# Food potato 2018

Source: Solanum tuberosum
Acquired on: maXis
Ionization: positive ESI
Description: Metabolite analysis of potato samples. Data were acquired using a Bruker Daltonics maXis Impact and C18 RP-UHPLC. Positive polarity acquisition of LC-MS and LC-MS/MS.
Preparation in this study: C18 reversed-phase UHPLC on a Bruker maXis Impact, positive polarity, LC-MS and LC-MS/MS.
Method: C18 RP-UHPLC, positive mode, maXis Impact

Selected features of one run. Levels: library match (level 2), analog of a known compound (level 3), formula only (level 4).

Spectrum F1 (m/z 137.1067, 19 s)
80.051 <8.5> (C5H6N+ (C3H7N lost))
81.056 <8.0>
82.064 <3.7> (C5H8N+ (C3H5N lost))
93.055 <3.7>
94.052 <5.3>
94.065 <7.6> (C6H8N+ (C2H5N lost))
95.059 <14.2> (C5H7N2+ (C3H6 lost))
96.068 <9.3>
107.059 <8.2> (C6H7N2+ (C2H6 lost))
108.070 <3.4>
109.050 <3.3>
109.076 <41.7> (C6H9N2+ (C2H4 lost))
110.079 <4.0>
121.076 <20.6> (C7H9N2+ (CH4 lost))
122.062 <7.3>
122.083 <63.1>
123.086 <5.1>
137.107 <100.0> (C8H13N2+ (precursor))
-> Ion formula C8H13N2+; adduct and structure open. Class: Diazines. Estimated probability 1.00.

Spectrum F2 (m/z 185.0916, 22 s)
93.045 <19.1> (C5H5N2+ (C3H8O3 lost))
94.052 <15.0>
95.061 <33.0> (C5H7N2+ (C3H6O3 lost))
107.060 <57.8> (C6H7N2+ (C2H6O3 lost))
108.067 <10.6> (C3H10NO3+ (C5H3N lost))
111.055 <20.1> (C5H7N2O+ (C3H6O2 lost))
119.060 <58.6> (C7H7N2+ (CH6O3 lost))
120.065 <10.8>
121.075 <100.0> (C7H9N2+ (CH2O2 + H2O lost))
122.081 <15.5>
123.054 <20.9> (C6H7N2O+ (C2H6O2 lost))
123.090 <15.9> (C7H11N2+ (CH2O3 lost))
131.059 <25.2> (C8H7N2+ (3 H2O lost))
137.071 <14.5> (C7H9N2O+ (CH4O2 lost))
149.070 <50.1> (C8H9N2O+ (2 H2O lost))
165.102 <10.0>
167.083 <12.6> (C8H11N2O2+ (H2O lost))
168.112 <25.4>
-> Ion C8H13N2O3+, likely [M+H]+ of C8H12N2O3; structure open. Class: Diazines. Estimated probability 0.98.
Structure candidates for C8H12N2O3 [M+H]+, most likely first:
- 0.49 4-pyrazin-2-ylbutane-1,2,3-triol, OCC(O)C(O)Cc1cnccn1
- 0.04 3-[3-(hydroxymethyl)pyrazin-2-yl]propane-1,2-diol, OCc1nccnc1CC(O)CO
- 0.47 something else

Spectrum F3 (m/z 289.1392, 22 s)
121.075 <34.4> (C7H9N2+)
133.076 <61.9> (C8H9N2+)
145.075 <51.6> (C9H9N2+)
147.092 <50.7>
149.070 <47.9> (C8H9N2O+)
161.070 <82.5> (C9H9N2O+)
161.106 <73.7> (C10H13N2+)
163.085 <100.0> (C9H11N2O+)
175.086 <80.5> (C10H11N2O+)
189.101 <42.3> (C11H13N2O+)
191.082 <51.3> (C10H11N2O2+ (C2H10O4 lost))
205.097 <37.5> (C11H13N2O2+ (CH8O4 lost))
209.129 <41.9> (C11H17N2O2+ (CH4O4 lost))
217.096 <43.0> (C12H13N2O2+ (H8O4 lost))
269.150 <34.0>
287.128 <56.3>
287.158 <91.0>
289.138 <42.2> (C12H21N2O6+ (precursor))
-> Ion formula C12H21N2O6+; adduct and structure open. Class: Diazines. Estimated probability 1.00.

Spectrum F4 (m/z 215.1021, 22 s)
95.060 <12.2> (C5H7N2+)
107.061 <11.7> (C6H7N2+)
108.068 <45.9>
109.076 <29.8> (C6H9N2+)
121.075 <23.2> (C7H9N2+ (C2H6O4 lost))
123.055 <27.0> (C6H7N2O+ (C3H8O3 lost))
123.091 <20.6> (C7H11N2+ (C2H4O4 lost))
124.063 <100.0>
125.069 <49.3> (C6H9N2O+ (C3H6O3 lost))
133.076 <27.5> (C8H9N2+ (CH6O4 lost))
135.055 <14.4> (C7H7N2O+ (C2H8O3 lost))
137.071 <80.2> (C7H9N2O+ (C2H6O3 lost))
138.076 <11.6>
149.070 <15.0> (C8H9N2O+ (CH6O3 lost))
151.086 <18.5> (C8H11N2O+ (CH2O2 + H2O lost))
179.080 <11.1> (C9H11N2O2+ (2 H2O lost))
213.124 <9.9>
215.102 <9.8> (C9H15N2O4+ (precursor))
-> Ion C9H15N2O4+, likely [M+H]+ of C9H14N2O4; structure open. Class: Diazines. Estimated probability 0.99.
Structure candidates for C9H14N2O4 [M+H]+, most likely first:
- 0.21 1-(6-methylpyrazin-2-yl)butane-1,2,3,4-tetrol, Cc1cncc(C(O)C(O)C(O)CO)n1
- 0.11 1-(5-methylpyrazin-2-yl)butane-1,2,3,4-tetrol, Cc1cnc(C(O)C(O)C(O)CO)cn1
- 0.68 something else

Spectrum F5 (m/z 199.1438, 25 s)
94.065 <20.3> (C6H8N+)
109.076 <42.8> (C6H9N2+ (C4H10O2 lost))
121.075 <15.8> (C7H9N2+ (C3H10O2 lost))
122.083 <27.4>
123.091 <62.1> (C7H11N2+ (C3H8O2 lost))
124.099 <100.0>
135.092 <28.5>
137.107 <44.6> (C8H13N2+ (C2H6O2 lost))
138.078 <36.5>
139.086 <23.4> (C7H11N2O+ (C3H8O lost))
147.091 <20.5>
151.086 <18.2> (C8H11N2O+ (C2H8O lost))
151.123 <15.1> (C9H15N2+ (CH4O2 lost))
163.123 <33.3> (C10H15N2+ (2 H2O lost))
165.102 <20.6> (C9H13N2O+ (CH6O lost))
166.109 <16.9>
181.133 <89.3> (C10H17N2O+ (H2O lost))
199.144 <24.4> (C10H19N2O2+ (precursor))
-> Ion formula C10H19N2O2+; adduct and structure open. Estimated probability 0.99.

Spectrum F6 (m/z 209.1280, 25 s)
107.060 <28.2> (C6H7N2+)
109.075 <11.8> (C6H9N2+)
121.076 <28.3> (C7H9N2+ (C4H8O2 lost))
122.083 <25.5>
123.091 <39.3> (C7H11N2+ (C4H6O2 lost))
133.076 <14.6> (C8H9N2+ (C3H8O2 lost))
135.091 <54.7>
136.098 <35.6>
137.107 <100.0> (C8H13N2+ (C3H4O2 lost))
145.075 <13.3> (C9H9N2+ (C2H8O2 lost))
146.083 <22.2>
147.092 <23.6>
149.106 <39.5>
150.114 <33.8>
175.086 <47.9> (C10H11N2O+ (CH6O lost))
193.096 <43.7> (C10H13N2O2+ (CH4 lost))
207.112 <16.0>
209.128 <80.3> (C11H17N2O2+ (precursor))
-> Ion formula C11H17N2O2+; adduct and structure open. Estimated probability 0.98.

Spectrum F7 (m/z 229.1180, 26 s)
121.076 <58.0> (C7H9N2+)
122.083 <69.7>
123.091 <34.3> (C7H11N2+)
133.075 <37.6> (C8H9N2+ (C2H8O4 lost))
135.090 <23.6>
137.071 <25.4> (C7H9N2O+ (C3H8O3 lost))
137.106 <74.4> (C8H13N2+ (C2H4O4 lost))
138.113 <25.8>
147.091 <41.9>
151.122 <100.0> (C9H15N2+ (CH2O4 lost))
165.101 <67.7> (C9H13N2O+ (CH2O2 + H2O lost))
165.138 <33.5>
170.117 <31.5> (C9H16NO2+ (CHNO2 lost))
175.086 <25.8> (C10H11N2O+ (3 H2O lost))
183.114 <53.9> (C9H15N2O2+ (CH2O2 lost))
193.096 <34.1> (C10H13N2O2+ (2 H2O lost))
193.134 <26.9>
227.139 <68.6>
-> Ion C10H17N2O4+, likely [M+H]+ of C10H16N2O4; structure open. Class: Diazines. Estimated probability 0.96.
Structure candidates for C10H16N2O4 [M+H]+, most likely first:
- 0.11 1-(5,6-dimethylpyrazin-2-yl)butane-1,2,3,4-tetrol, Cc1ncc(C(O)C(O)C(O)CO)nc1C
- 0.05 1-(5-ethylpyrazin-2-yl)butane-1,2,3,4-tetrol, CCc1cnc(C(O)C(O)C(O)CO)cn1
- 0.84 something else

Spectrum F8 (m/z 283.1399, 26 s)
70.066 <14.9> (C4H8N+)
94.065 <12.5> (C6H8N+)
108.045 <11.6> (C6H6NO+)
112.086 <10.7> (C5H10N3+)
119.072 <12.5>
132.080 <34.4> (C9H10N+)
134.096 <100.0> (C9H12N+)
135.097 <11.5>
144.080 <8.8> (C10H10N+)
160.076 <12.5> (C10H10NO+)
161.107 <8.9> (C10H13N2+)
162.091 <47.1> (C10H12NO+)
177.102 <13.2> (C10H13N2O+)
178.086 <21.0> (C10H12NO2+)
205.097 <11.3> (C11H13N2O2+ (CH6N2O2 lost))
206.081 <25.4> (C11H12NO3+ (CH7N3O lost))
265.128 <10.7> (C12H17N4O3+ (H2O lost))
281.150 <14.2>
-> Ion C12H19N4O4+, likely [M+H]+ of C12H18N4O4; structure open. Class: Carboxylic acids and derivatives. Estimated probability 0.92.

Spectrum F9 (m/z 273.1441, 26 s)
121.076 <45.9> (C7H9N2+)
133.076 <48.8> (C8H9N2+)
134.082 <29.9> (C5H12NO3+)
135.091 <58.5>
145.075 <43.5> (C9H9N2+)
147.091 <100.0>
159.091 <44.2> (C10H11N2+)
163.085 <50.1> (C9H11N2O+)
165.102 <28.4> (C9H13N2O+)
175.086 <60.3> (C10H11N2O+ (C2H10O4 lost))
177.101 <49.1> (C10H13N2O+ (C2H8O4 lost))
189.102 <51.4> (C11H13N2O+ (CH8O4 lost))
191.118 <37.0> (C11H15N2O+ (CH6O4 lost))
193.097 <39.3> (C10H13N2O2+ (C2H8O3 lost))
219.112 <67.2> (C12H15N2O2+ (3 H2O lost))
237.123 <31.6> (C12H17N2O3+ (2 H2O lost))
255.134 <43.0> (C12H19N2O4+ (H2O lost))
273.143 <38.2> (C12H21N2O5+ (precursor))
-> Ion C12H21N2O5+, likely [M+H]+ of C12H20N2O5; structure open. Class: Diazines. Estimated probability 0.99.
Structure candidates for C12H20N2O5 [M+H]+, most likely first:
- 0.18 4-[5-(3,4-dihydroxybutyl)pyrazin-2-yl]butane-1,2,3-triol, OCC(O)CCc1cnc(CC(O)C(O)CO)cn1
- 0.82 something else

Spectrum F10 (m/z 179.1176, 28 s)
109.076 <7.6> (C6H9N2+ (C4H6O lost))
120.069 <7.3>
121.076 <20.9> (C7H9N2+ (C3H6O lost))
122.083 <13.5>
123.090 <6.1> (C7H11N2+ (C3H4O lost))
133.075 <68.9> (C8H9N2+ (C2H6O lost))
134.078 <7.9>
135.091 <25.1>
136.086 <6.6>
146.083 <21.2>
147.090 <10.7>
149.106 <6.1>
159.091 <20.9>
161.107 <54.0> (C10H13N2+ (H2O lost))
162.111 <8.1>
177.100 <9.7>
177.138 <26.2>
179.118 <100.0> (C10H15N2O+ (precursor))
-> Ion formula C10H15N2O+; adduct and structure open. Estimated probability 0.99.

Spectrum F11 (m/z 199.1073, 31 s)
80.050 <6.9> (C5H6N+)
107.060 <23.5> (C6H7N2+ (C3H8O3 lost))
108.068 <43.6>
109.076 <75.6> (C6H9N2+ (C3H6O3 lost))
120.068 <10.9>
121.076 <92.8> (C7H9N2+ (C2H6O3 lost))
122.081 <10.4>
125.070 <27.1> (C6H9N2O+ (C3H6O2 lost))
133.075 <78.4> (C8H9N2+ (CH6O3 lost))
134.081 <12.1>
135.091 <100.0>
136.095 <6.2>
137.070 <20.7> (C7H9N2O+ (C2H6O2 lost))
145.076 <23.5> (C9H9N2+ (3 H2O lost))
151.087 <10.1> (C8H11N2O+ (CH4O2 lost))
163.086 <48.0> (C9H11N2O+ (2 H2O lost))
181.097 <10.6> (C9H13N2O2+ (H2O lost))
199.107 <6.7> (C9H15N2O3+ (precursor))
-> Ion C9H15N2O3+, likely [M+H]+ of C9H14N2O3; structure open. Class: Diazines. Estimated probability 1.00.
Structure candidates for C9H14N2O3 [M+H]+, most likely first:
- 0.36 2-Methyl-3-(2',3',4'-trihydroxybutyl)pyrazine, Cc1nccnc1CC(O)C(O)CO
- 0.17 4-(6-methylpyrazin-2-yl)butane-1,2,3-triol, Cc1cncc(CC(O)C(O)CO)n1
- 0.47 something else

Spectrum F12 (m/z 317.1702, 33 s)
135.091 <45.5>
149.107 <69.2>
161.107 <32.1> (C10H13N2+)
163.122 <19.4> (C10H15N2+)
175.122 <18.9> (C11H15N2+)
189.102 <17.9> (C11H13N2O+)
191.117 <48.2> (C11H15N2O+)
203.117 <38.7> (C12H15N2O+)
209.128 <50.2> (C11H17N2O2+)
217.133 <18.2> (C13H17N2O+)
221.128 <34.2> (C12H17N2O2+ (C2H8O4 lost))
233.127 <22.0> (C13H17N2O2+ (CH8O4 lost))
239.138 <53.2> (C12H19N2O3+ (C2H6O3 lost))
245.127 <34.8> (C14H17N2O2+ (H8O4 lost))
263.138 <40.2> (C14H19N2O3+ (3 H2O lost))
281.149 <39.1> (C14H21N2O4+ (2 H2O lost))
299.160 <56.8> (C14H23N2O5+ (H2O lost))
317.169 <100.0> (C14H25N2O6+ (precursor))
-> Ion C14H25N2O6+, likely [M+H]+ of C14H24N2O6; structure open. Class: Diazines. Estimated probability 0.97.
Structure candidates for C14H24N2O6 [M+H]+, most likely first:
- 0.18 CC(c1cnc(C(C)C(O)C(O)CO)cn1)C(O)C(O)CO
- 0.82 something else

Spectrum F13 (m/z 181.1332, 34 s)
94.064 <27.9> (C6H8N+ (C4H9NO lost))
104.050 <8.8> (C7H6N+ (C3H11NO lost))
109.075 <13.1> (C6H9N2+ (C4H8O lost))
110.060 <6.4> (C6H8NO+ (C4H9N lost))
121.076 <14.2> (C7H9N2+ (C3H8O lost))
123.091 <22.9> (C7H11N2+ (C3H6O lost))
124.098 <18.3>
133.075 <18.5> (C8H9N2+ (C2H8O lost))
135.093 <16.7>
137.105 <11.1>
147.091 <100.0>
148.098 <26.7>
149.106 <18.5>
163.122 <40.8> (C10H15N2+ (H2O lost))
164.125 <7.5>
165.101 <11.1> (C9H13N2O+ (CH4 lost))
179.114 <6.3>
181.133 <18.3> (C10H17N2O+ (precursor))
-> Ion formula C10H17N2O+; adduct and structure open. Estimated probability 1.00.

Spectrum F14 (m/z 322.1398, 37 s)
146.070 <14.6> (C8H8N3+)
148.085 <9.5> (C8H10N3+)
160.086 <10.9> (C9H10N3+)
202.098 <9.1> (C11H12N3O+)
214.098 <9.7> (C12H12N3O+)
215.105 <23.6>
216.112 <50.0> (C12H14N3O+)
226.097 <9.6> (C13H12N3O+ (C2H8O4 lost))
228.113 <9.8> (C13H14N3O+ (C2H6O4 lost))
232.108 <75.1> (C12H14N3O2+ (C3H6O3 lost))
233.112 <11.3>
244.108 <96.4> (C13H14N3O2+ (C2H6O3 lost))
245.111 <13.2>
258.124 <21.8> (C14H16N3O2+ (CH2O2 + H2O lost))
262.118 <100.0> (C13H16N3O3+ (C2H4O2 lost))
263.121 <12.1>
286.118 <19.9> (C15H16N3O3+ (2 H2O lost))
304.129 <17.2> (C15H18N3O4+ (H2O lost))
-> Ion C15H20N3O5+, likely [M+H]+ of C15H19N3O5; structure open. Estimated probability 0.98.

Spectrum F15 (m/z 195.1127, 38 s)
91.054 <12.0> (C7H7+)
94.064 <14.6> (C6H8N+)
108.068 <40.6>
109.076 <46.5> (C6H9N2+ (C4H6O2 lost))
111.091 <14.4> (C6H11N2+ (C4H4O2 lost))
121.076 <45.7> (C7H9N2+ (C3H6O2 lost))
122.083 <13.8>
125.046 <45.9>
135.091 <63.2>
136.075 <15.4> (C8H10NO+ (C2H5NO lost))
136.097 <12.6>
137.062 <13.3>
147.092 <10.5>
149.107 <27.2>
159.091 <11.6> (C10H11N2+ (2 H2O lost))
177.101 <57.8> (C10H13N2O+ (H2O lost))
193.133 <12.2>
195.113 <100.0> (C10H15N2O2+ (precursor))
-> Ion C10H15N2O2+, likely [M+H]+ of C10H14N2O2; structure open. Class: Carboxylic acids and derivatives. Estimated probability 0.98.

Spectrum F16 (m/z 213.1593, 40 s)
95.060 <17.1> (C5H7N2+)
122.083 <39.0>
123.090 <43.7> (C7H11N2+ (C4H10O2 lost))
126.054 <28.7> (C6H8NO2+ (C5H13N lost))
133.075 <28.2> (C8H9N2+ (C3H12O2 lost))
134.083 <23.7>
135.091 <25.1>
137.106 <35.3> (C8H13N2+ (C3H8O2 lost))
138.115 <55.4>
147.090 <22.2>
149.107 <27.1>
151.122 <42.3> (C9H15N2+ (C2H6O2 lost))
152.095 <25.8>
152.130 <18.5>
165.138 <26.6> (C10H17N2+ (CH4O2 lost))
177.138 <33.5> (C11H17N2+ (2 H2O lost))
195.148 <100.0> (C11H19N2O+ (H2O lost))
213.160 <37.5> (C11H21N2O2+ (precursor))
-> Ion formula C11H21N2O2+; adduct and structure open. Class: Azoles. Estimated probability 0.99.

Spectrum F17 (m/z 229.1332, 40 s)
91.054 <12.4> (C7H7+)
93.070 <11.3> (C7H9+)
103.054 <22.4> (C8H7+)
107.059 <9.3> (C6H7N2+)
109.076 <31.9> (C6H9N2+)
118.064 <6.4> (C8H8N+)
119.059 <9.9> (C7H7N2+)
121.064 <100.0> (C8H9O+)
122.066 <9.9>
131.060 <10.1> (C8H7N2+ (C6H10O lost))
137.069 <7.9> (C7H9N2O+ (C7H8 lost))
137.108 <12.0> (C8H13N2+ (C6H4O lost))
145.077 <12.0>
149.070 <11.8> (C8H9N2O+ (C6H8 lost))
159.089 <6.6>
161.070 <13.4> (C9H9N2O+ (C5H8 lost))
163.086 <17.7> (C9H11N2O+ (C5H6 lost))
209.127 <13.5>
-> Ion C14H17N2O+, likely [M+H]+ of C14H16N2O; structure open. Estimated probability 0.91.

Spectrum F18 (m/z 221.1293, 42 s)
119.072 <13.1>
133.075 <17.7> (C8H9N2+ (C4H8O2 lost))
137.107 <49.5> (C8H13N2+ (C4H4O2 lost))
145.075 <21.5> (C9H9N2+ (C3H8O2 lost))
146.084 <19.9>
147.089 <13.4>
149.106 <17.9>
158.095 <11.6> (C11H12N+ (CH5NO2 lost))
159.091 <100.0> (C10H11N2+ (C2H6O2 lost))
160.098 <76.4>
161.104 <22.0>
163.122 <11.1> (C10H15N2+ (C2H2O2 lost))
170.083 <13.0>
171.091 <21.1> (C11H11N2+ (CH6O2 lost))
173.107 <14.2> (C11H13N2+ (CH4O2 lost))
203.118 <13.0> (C12H15N2O+ (H2O lost))
219.111 <18.2>
221.129 <22.2> (C12H17N2O2+ (precursor))
-> Ion C12H17N2O2+, likely [M+H]+ of C12H16N2O2; structure open. Estimated probability 0.91.

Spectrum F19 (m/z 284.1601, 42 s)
147.091 <12.8>
148.099 <37.2>
149.106 <27.8>
161.107 <47.5> (C10H13N2+)
175.122 <32.3> (C11H15N2+)
177.103 <17.8> (C10H13N2O+)
189.103 <21.6> (C11H13N2O+ (C2H9NO3 lost))
191.117 <29.7> (C11H15N2O+ (C2H7NO3 lost))
203.117 <100.0> (C12H15N2O+ (CH7NO3 lost))
204.118 <12.1>
207.113 <10.3> (C11H15N2O2+ (C2H7NO2 lost))
219.113 <13.8> (C12H15N2O2+ (CH7NO2 lost))
221.128 <51.5> (C12H17N2O2+ (CH5NO2 lost))
231.112 <27.7> (C13H15N2O2+ (2 H2O + NH3 lost))
239.139 <15.3> (C12H19N2O3+ (CH3NO lost))
249.124 <26.7> (C13H17N2O3+ (H2O + NH3 lost))
267.133 <20.4> (C13H19N2O4+ (NH3 lost))
284.161 <10.5> (C13H22N3O4+ (precursor))
-> Ion formula C13H22N3O4+; adduct and structure open. Estimated probability 0.91.

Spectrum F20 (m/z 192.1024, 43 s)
91.054 <4.8> (C7H7+)
106.065 <7.2> (C7H8N+ (C4H6O2 lost))
117.058 <5.0>
118.064 <11.0> (C8H8N+ (C3H6O2 lost))
119.072 <4.7>
120.081 <6.6> (C8H10N+ (C3H4O2 lost))
130.065 <4.8> (C9H8N+ (C2H6O2 lost))
132.079 <11.2>
135.091 <8.1>
136.075 <5.5> (C8H10NO+ (C3H4O lost))
145.076 <10.7>
146.061 <7.1> (C9H8NO+ (C2H6O lost))
146.094 <27.9> (C10H12N+ (CH2O2 lost))
147.091 <24.6>
148.109 <8.0>
175.099 <35.6>
190.096 <7.2>
192.101 <100.0> (C11H14NO2+ (precursor))
-> Ion formula C11H14NO2+; adduct and structure open. Estimated probability 0.98.

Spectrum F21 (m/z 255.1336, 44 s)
132.068 <26.6>
133.078 <13.6>
135.091 <29.2>
145.075 <41.0> (C9H9N2+)
146.085 <26.0>
147.091 <69.0>
148.111 <100.0> (C10H14N+)
149.111 <19.3>
159.091 <40.2> (C10H11N2+ (C2H8O4 lost))
163.123 <15.2> (C10H15N2+ (C2H4O4 lost))
171.091 <14.0> (C11H11N2+ (CH8O4 lost))
173.106 <16.0> (C11H13N2+ (CH6O4 lost))
175.122 <26.7> (C11H15N2+ (CH4O4 lost))
177.102 <27.2> (C10H13N2O+ (C2H6O3 lost))
191.117 <17.1> (C11H15N2O+ (CH2O2 + H2O lost))
211.144 <35.1> (C11H19N2O2+ (CO2 lost))
219.113 <19.1> (C12H15N2O2+ (2 H2O lost))
237.123 <41.0> (C12H17N2O3+ (H2O lost))
-> Ion C12H19N2O4+, likely [M+H]+ of C12H18N2O4; structure open. Estimated probability 0.78.

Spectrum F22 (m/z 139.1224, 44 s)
97.076 <8.1> (C5H9N2+ (C3H6 lost))
107.060 <16.6>
108.067 <39.8>
109.075 <33.2> (C6H9N2+ (C2H6 lost))
121.075 <46.7>
122.096 <5.5> (C8H12N+ (NH3 lost))
123.091 <100.0> (C7H11N2+ (CH4 lost))
124.098 <35.5>
139.122 <23.1> (C8H15N2+ (precursor))
-> Ion formula C8H15N2+; adduct and structure open. Estimated probability 0.91.

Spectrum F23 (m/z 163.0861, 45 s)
94.066 <5.5> (C6H8N+ (C3H3NO lost))
95.060 <4.4> (C5H7N2+ (C4H4O lost))
118.064 <11.0> (C8H8N+ (CH3NO lost))
119.060 <7.8> (C7H7N2+ (C2H4O lost))
121.074 <10.3> (C7H9N2+ (C2H2O lost))
122.083 <10.1>
133.077 <6.0> (C8H9N2+ (CH2O lost))
135.091 <9.8>
145.076 <48.5> (C9H9N2+ (H2O lost))
146.065 <5.2>
146.082 <8.1>
147.055 <29.2> (C8H7N2O+ (CH4 lost))
147.090 <4.9>
148.062 <72.5>
149.065 <5.0>
161.070 <6.1>
161.107 <4.2>
163.086 <100.0> (C9H11N2O+ (precursor))
-> Ion formula C9H11N2O+; adduct and structure open. Estimated probability 1.00.

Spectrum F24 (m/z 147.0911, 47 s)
79.054 <3.2>
92.049 <3.0>
94.064 <3.4>
104.050 <4.7> (C7H6N+ (C2H5N lost))
106.065 <7.4> (C7H8N+ (C2H3N lost))
108.064 <3.3>
118.064 <6.0> (C8H8N+ (CH3N lost))
120.082 <7.3> (C8H10N+ (HCN lost))
130.065 <4.5> (C9H8N+ (NH3 lost))
131.059 <37.0> (C8H7N2+ (CH4 lost))
132.067 <72.4>
133.072 <8.2>
134.083 <2.9>
145.076 <22.0>
147.091 <100.0>
-> [M+H]+ of Dimethylbenzimidazole (C9H10N2); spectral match. Cc1cc2nc[nH]c2cc1C. Belongs to Organoheterocyclic compounds > Benzimidazoles. May be an in-source fragment of F21.

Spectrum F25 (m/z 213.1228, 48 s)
108.069 <27.0>
109.075 <38.1> (C6H9N2+)
121.075 <43.8> (C7H9N2+ (C3H8O3 lost))
122.083 <52.2>
123.091 <100.0> (C7H11N2+ (C3H6O3 lost))
134.082 <23.0> (C5H12NO3+ (C5H5N lost))
135.091 <57.2>
136.098 <46.4> (C5H14NO3+ (C5H3N lost))
145.075 <27.8> (C9H9N2+ (CH8O3 lost))
147.091 <45.8>
149.107 <49.4>
151.123 <94.6> (C9H15N2+ (CH2O3 lost))
152.093 <26.4>
165.139 <74.3>
177.101 <36.9> (C10H13N2O+ (2 H2O lost))
194.044 <23.8>
195.149 <25.8>
211.144 <28.3>
-> Ion C10H17N2O3+, likely [M+H]+ of C10H16N2O3; structure open. Estimated probability 0.98.

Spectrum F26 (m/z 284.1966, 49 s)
121.065 <22.8> (C8H9O+)
133.076 <12.0> (C8H9N2+)
148.099 <13.0>
149.106 <30.5>
151.086 <14.6> (C8H11N2O+)
161.106 <12.2>
177.137 <21.8> (C11H17N2+)
187.122 <15.6> (C12H15N2+ (C2H11NO3 lost))
193.096 <32.1>
205.133 <64.7> (C12H17N2O+ (C2H9NO2 lost))
211.106 <11.6> (C10H15N2O3+ (C4H11N lost))
223.144 <100.0> (C12H19N2O2+ (C2H7NO lost))
224.147 <15.0>
249.159 <12.8> (C14H21N2O2+ (H2O + NH3 lost))
265.159 <14.2>
267.170 <59.1> (C14H23N2O3+ (NH3 lost))
282.191 <18.0>
284.196 <21.9>
-> Tentative composition C14H26N3O3+. Estimated probability 0.77.

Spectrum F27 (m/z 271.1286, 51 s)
133.075 <15.7> (C8H9N2+)
134.086 <21.9>
135.091 <28.8>
145.074 <18.3>
147.091 <52.2>
149.107 <28.6>
159.091 <14.1> (C10H11N2+)
161.107 <37.8> (C10H13N2+)
163.086 <35.6> (C9H11N2O+)
175.086 <21.4> (C10H11N2O+ (C2H8O4 lost))
177.101 <13.3> (C10H13N2O+ (C2H6O4 lost))
189.102 <100.0> (C11H13N2O+ (CH6O4 lost))
207.113 <34.4> (C11H15N2O2+ (CH2O2 + H2O lost))
217.094 <23.5>
235.109 <18.1> (C12H15N2O3+ (2 H2O lost))
253.118 <13.7> (C12H17N2O4+ (H2O lost))
269.184 <18.0>
271.126 <13.9> (C12H19N2O5+ (precursor))
-> Ion C12H19N2O5+, likely [M+H]+ of C12H18N2O5; structure open. Estimated probability 0.97.

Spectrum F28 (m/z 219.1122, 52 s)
108.043 <16.3> (C6H6NO+)
108.068 <18.3>
109.052 <18.5>
109.075 <68.0> (C6H9N2+)
111.043 <16.4> (C6H7O2+)
119.060 <13.9> (C7H7N2+)
120.079 <14.8> (C8H10N+ (C4H5NO2 lost))
133.075 <17.3> (C8H9N2+ (C4H6O2 lost))
134.060 <18.1> (C8H8NO+ (C4H7NO lost))
145.075 <14.4> (C9H9N2+ (C3H6O2 lost))
146.082 <16.4>
148.074 <37.6> (C9H10NO+ (C3H5NO lost))
158.083 <13.8>
159.091 <47.0> (C10H11N2+ (C2H4O2 lost))
160.099 <100.0>
173.107 <42.6> (C11H13N2+ (CH2O2 lost))
176.071 <35.5> (C10H10NO2+ (C2H5N lost))
201.102 <16.1> (C12H13N2O+ (H2O lost))
-> Ion formula C12H15N2O2+; adduct and structure open. Estimated probability 0.99.

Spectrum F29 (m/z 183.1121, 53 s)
107.059 <14.0> (C6H7N2+ (C3H8O2 lost))
108.068 <62.5>
109.075 <100.0> (C6H9N2+ (C3H6O2 lost))
110.078 <5.7>
121.075 <53.0> (C7H9N2+ (C2H6O2 lost))
122.083 <27.4>
123.090 <21.1> (C7H11N2+ (C2H4O2 lost))
131.059 <14.6> (C8H7N2+ (CH8O2 lost))
132.067 <80.7>
133.075 <20.0> (C8H9N2+ (CH6O2 lost))
134.079 <5.1>
135.091 <18.2>
145.076 <23.9>
146.083 <7.9>
147.091 <61.5>
148.095 <6.3>
164.071 <8.7>
165.102 <24.2> (C9H13N2O+ (H2O lost))
-> Ion C9H15N2O2+, likely [M+H]+ of C9H14N2O2; structure open. Class: Diazines. Estimated probability 0.98.
